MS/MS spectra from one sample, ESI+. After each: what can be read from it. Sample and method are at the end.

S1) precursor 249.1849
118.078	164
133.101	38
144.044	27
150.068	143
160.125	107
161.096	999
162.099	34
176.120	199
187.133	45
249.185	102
Ion formula C16H25O2+; adduct and structure open. Confidence 0.98. RT 1664 s.
Peak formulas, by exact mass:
  118.078: C9H10+•
  150.068: C9H10O2+•
  160.125: C12H16+•
  161.096: C11H13O+
  176.120: C12H16O+•
  249.185: precursor

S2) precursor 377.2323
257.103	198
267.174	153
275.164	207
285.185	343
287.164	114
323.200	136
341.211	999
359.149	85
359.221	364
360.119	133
Ion formula C22H33O5+; adduct and structure open. Confidence 1.00. RT 1661 s.
Peak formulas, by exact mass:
  267.174: C19H23O+
  275.164: C17H23O3+
  285.185: C19H25O2+
  287.164: C18H23O3+
  323.200: C22H27O2+
  341.211: C22H29O3+
  359.221: C22H31O4+

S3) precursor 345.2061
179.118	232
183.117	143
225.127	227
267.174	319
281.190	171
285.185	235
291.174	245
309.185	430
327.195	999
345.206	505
Ion formula C21H29O4+; adduct and structure open. Confidence 1.00. RT 1679 s.
Peak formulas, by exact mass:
  183.117: C14H15+
  225.127: C16H17O+
  267.174: C19H23O+
  281.190: C20H25O+
  285.185: C19H25O2+
  291.174: C21H23O+
  309.185: C21H25O2+
  327.195: C21H27O3+
  345.206: precursor

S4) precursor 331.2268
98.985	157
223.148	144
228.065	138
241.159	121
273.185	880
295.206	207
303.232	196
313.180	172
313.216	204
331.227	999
Ion formula C21H31O3+; adduct and structure open. Confidence 1.00. RT 1666 s.
Peak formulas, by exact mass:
  241.159: C17H21O+
  273.185: C18H25O2+
  295.206: C21H27O+
  303.232: C20H31O2+
  313.216: C21H29O2+
  331.227: precursor

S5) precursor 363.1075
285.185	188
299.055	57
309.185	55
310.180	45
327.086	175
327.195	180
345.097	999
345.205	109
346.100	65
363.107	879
C18H19O8+; most likely C18H18O8 as [M+H]+. No structure assigned. Confidence 0.93. RT 1674 s.
Peak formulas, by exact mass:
  299.055: C16H11O6+
  327.086: C18H15O6+
  345.097: C18H17O7+
  363.107: precursor

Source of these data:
Sample origin: Aspergillus nidulans
MS platform: Q Exactive
Preparation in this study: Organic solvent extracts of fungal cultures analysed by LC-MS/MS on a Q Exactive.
Strain: FGSC A4
Extract: organic solvent extract
Genotype: wild type
Dataset: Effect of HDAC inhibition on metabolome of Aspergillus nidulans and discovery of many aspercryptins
